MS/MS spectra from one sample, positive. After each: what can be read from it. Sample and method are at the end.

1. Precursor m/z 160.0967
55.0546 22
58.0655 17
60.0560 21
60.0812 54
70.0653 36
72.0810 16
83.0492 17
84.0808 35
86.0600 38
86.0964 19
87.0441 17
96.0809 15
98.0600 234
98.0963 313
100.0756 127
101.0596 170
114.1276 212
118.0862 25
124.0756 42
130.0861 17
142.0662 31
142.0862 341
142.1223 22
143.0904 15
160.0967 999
Likely formula C7H13NO3 ([M+H]+, ion C7H14NO3+). Elutes at 24 s.
Annotated peaks: m/z 55.0546 C4H7+ (C3H7NO3 lost); m/z 58.0655 C3H8N+ (C4H6O3 lost); m/z 60.0812 C3H10N+ (C4H4O3 lost); m/z 70.0653 C4H8N+ (C3H6O3 lost); m/z 72.0810 C4H10N+ (C3H4O3 lost); m/z 83.0492 C5H7O+ (C2H7NO2 lost); m/z 84.0808 C5H10N+ (C2H4O3 lost); m/z 86.0600 C4H8NO+ (C3H6O2 lost); m/z 86.0964 C5H12N+ (C2H2O3 lost); m/z 87.0441 C4H7O2+ (C3H7NO lost); m/z 96.0809 C6H10N+ (CH2O2 + H2O lost); m/z 98.0600 C5H8NO+ (C2H6O2 lost); m/z 98.0963 C6H12N+ (CH2O3 lost); m/z 100.0756 C5H10NO+ (C2H4O2 lost); m/z 101.0596 C5H9O2+ (C2H5NO lost); m/z 118.0862 C5H12NO2+ (C2H2O lost); m/z 124.0756 C7H10NO+ (2 H2O lost); m/z 130.0861 C6H12NO2+ (CH2O lost); m/z 142.0862 C7H12NO2+ (H2O lost); m/z 160.0967 precursor

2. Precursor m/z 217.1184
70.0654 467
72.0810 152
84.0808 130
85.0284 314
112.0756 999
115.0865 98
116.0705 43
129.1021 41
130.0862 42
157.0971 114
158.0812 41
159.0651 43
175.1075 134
Neutral formula C9H16N2O4 ([M+H]+); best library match 2,5-Bis(acetylamino)pentanoic acid, SMILES CC(=O)NCCCC(NC(C)=O)C(=O)O. Elutes at 25 s.
Annotated peaks: m/z 70.0654 C4H8N+ (C5H9NO4 lost); m/z 72.0810 C4H10N+ (C5H7NO4 lost); m/z 84.0808 C5H10N+ (C4H7NO4 lost); m/z 85.0284 C4H5O2+ (C5H12N2O2 lost); m/z 112.0756 C6H10NO+ (C3H7NO3 lost); m/z 115.0865 C5H11N2O+ (C4H6O3 lost); m/z 116.0705 C5H10NO2+ (C4H7NO2 lost); m/z 129.1021 C6H13N2O+ (C3H4O3 lost); m/z 130.0862 C6H12NO2+ (C3H5NO2 lost); m/z 157.0971 C7H13N2O2+ (C2H4O2 lost); m/z 158.0812 C7H12NO3+ (C2H5NO lost); m/z 159.0651 C7H11O4+ (C2H6N2 lost); m/z 175.1075 C7H15N2O3+ (C2H2O lost)

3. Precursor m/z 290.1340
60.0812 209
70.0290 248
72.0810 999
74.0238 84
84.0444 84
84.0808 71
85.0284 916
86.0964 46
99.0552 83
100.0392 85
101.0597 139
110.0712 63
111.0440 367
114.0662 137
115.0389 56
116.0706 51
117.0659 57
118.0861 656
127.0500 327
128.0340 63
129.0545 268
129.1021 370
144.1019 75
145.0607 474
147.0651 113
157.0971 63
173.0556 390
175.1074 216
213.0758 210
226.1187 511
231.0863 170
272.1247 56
Likely formula C11H19N3O6 ([M+H]+, ion C11H20N3O6+). Elutes at 25 s.
Annotated peaks: m/z 60.0812 C3H10N+; m/z 70.0290 C3H4NO+; m/z 72.0810 C4H10N+; m/z 74.0238 C2H4NO2+; m/z 84.0444 C4H6NO+; m/z 84.0808 C5H10N+; m/z 85.0284 C4H5O2+; m/z 86.0964 C5H12N+; m/z 99.0552 C4H7N2O+ (C7H13NO5 lost); m/z 100.0392 C4H6NO2+ (C7H14N2O4 lost); m/z 101.0597 C5H9O2+ (C6H11N3O4 lost); m/z 110.0712 C5H8N3+ (C6H12O6 lost); m/z 111.0440 C6H7O2+ (C5H13N3O4 lost); m/z 114.0662 C4H8N3O+ (C7H12O5 lost); m/z 115.0389 C5H7O3+ (C6H13N3O3 lost); m/z 116.0706 C5H10NO2+ (C6H10N2O4 lost); m/z 117.0659 C4H9N2O2+ (C7H11NO4 lost); m/z 118.0861 C5H12NO2+ (C6H8N2O4 lost); m/z 127.0500 C5H7N2O2+ (C6H13NO4 lost); m/z 128.0340 C5H6NO3+ (C6H14N2O3 lost); m/z 129.0545 C6H9O3+ (C5H11N3O3 lost); m/z 129.1021 C6H13N2O+ (C5H7NO5 lost); m/z 144.1019 C7H14NO2+ (C4H6N2O4 lost); m/z 145.0607 C5H9N2O3+ (C6H11NO3 lost); m/z 157.0971 C7H13N2O2+ (C4H7NO4 lost); m/z 173.0556 C6H9N2O4+ (C5H11NO2 lost); m/z 175.1074 C7H15N2O3+ (C4H5NO3 lost); m/z 213.0758 C10H13O5+ (CH7N3O lost); m/z 226.1187 C10H16N3O3+ (CH2O2 + H2O lost); m/z 231.0863 C10H15O6+ (CH5N3 lost); m/z 272.1247 C11H18N3O5+ (H2O lost)
Ranked candidates for C11H19N3O6 [M+H]+: Asp-Gly-Val, CC(C)C(NC(=O)CNC(=O)C(N)CC(=O)O)C(=O)O, p=8%; CC(C)C(NC(=O)CNC(=O)CC(N)C(=O)O)C(=O)O (in silico), p=3%; not listed, p=89%

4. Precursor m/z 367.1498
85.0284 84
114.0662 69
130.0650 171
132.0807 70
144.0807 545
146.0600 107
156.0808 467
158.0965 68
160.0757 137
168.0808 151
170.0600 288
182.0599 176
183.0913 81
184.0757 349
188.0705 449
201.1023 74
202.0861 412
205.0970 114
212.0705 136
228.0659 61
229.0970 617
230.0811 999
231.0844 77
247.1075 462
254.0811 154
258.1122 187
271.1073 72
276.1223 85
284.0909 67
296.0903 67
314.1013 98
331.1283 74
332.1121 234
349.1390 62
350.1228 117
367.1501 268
Tentative: 1-beta-D-Glucopyranosyl-L-tryptophan (C17H22N2O7, [M+H]+), NC(Cc1cn(C2OC(CO)C(O)C(O)C2O)c2ccccc12)C(=O)O, or a close isomer. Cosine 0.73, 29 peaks. Elutes at 25 s.
Annotated peaks: m/z 85.0284 C4H5O2+; m/z 130.0650 C9H8N+; m/z 132.0807 C9H10N+; m/z 144.0807 C10H10N+; m/z 146.0600 C9H8NO+; m/z 156.0808 C11H10N+; m/z 158.0965 C11H12N+; m/z 160.0757 C10H10NO+; m/z 168.0808 C12H10N+ (C5H13NO7 lost); m/z 170.0600 C11H8NO+ (C6H15NO6 lost); m/z 182.0599 C12H8NO+ (C5H15NO6 lost); m/z 183.0913 C12H11N2+ (C5H12O7 lost); m/z 184.0757 C12H10NO+ (C5H13NO6 lost); m/z 188.0705 C11H10NO2+ (C6H13NO5 lost); m/z 202.0861 C12H12NO2+ (C5H11NO5 lost); m/z 229.0970 C13H13N2O2+ (C4H10O5 lost); m/z 230.0811 C13H12NO3+ (C4H11NO4 lost); m/z 258.1122 C15H16NO3+ (C2H7NO4 lost); m/z 276.1223 C15H18NO4+ (C2H5NO3 lost); m/z 314.1013 C17H16NO5+ (2 H2O + NH3 lost); m/z 332.1121 C17H18NO6+ (H2O + NH3 lost); m/z 367.1501 precursor

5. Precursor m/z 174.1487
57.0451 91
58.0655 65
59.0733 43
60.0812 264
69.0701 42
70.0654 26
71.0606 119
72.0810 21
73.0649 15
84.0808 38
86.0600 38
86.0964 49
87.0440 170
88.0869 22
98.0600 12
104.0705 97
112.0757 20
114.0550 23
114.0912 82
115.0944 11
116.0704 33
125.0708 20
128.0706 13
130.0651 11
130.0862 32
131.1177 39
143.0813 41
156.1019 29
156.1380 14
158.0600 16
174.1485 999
Composition C9H20NO2+; not identified further. Elutes at 26 s.
Annotated peaks: m/z 58.0655 C3H8N+ (C6H12O2 lost); m/z 60.0812 C3H10N+ (C6H10O2 lost); m/z 69.0701 C5H9+ (C4H11NO2 lost); m/z 70.0654 C4H8N+ (C5H12O2 lost); m/z 72.0810 C4H10N+ (C5H10O2 lost); m/z 84.0808 C5H10N+ (C4H10O2 lost); m/z 86.0600 C4H8NO+ (C5H12O lost); m/z 86.0964 C5H12N+ (C4H8O2 lost); m/z 87.0440 C4H7O2+ (C5H13N lost); m/z 104.0705 C4H10NO2+ (C5H10 lost); m/z 112.0757 C6H10NO+ (C3H10O lost); m/z 114.0912 C6H12NO+ (C3H8O lost); m/z 116.0704 C5H10NO2+ (C4H10 lost); m/z 130.0862 C6H12NO2+ (C3H8 lost); m/z 156.1380 C9H18NO+ (H2O lost); m/z 174.1485 precursor

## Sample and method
Organism: Homo sapiens
MS platform: Q Exactive
Preparation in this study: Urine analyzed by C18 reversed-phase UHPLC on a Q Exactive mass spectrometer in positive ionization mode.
Sample: clinical group: healthy; method: C18 RP-UHPLC positive mode, Q Exactive; material: urine
Title: SEED Grants - - Urine
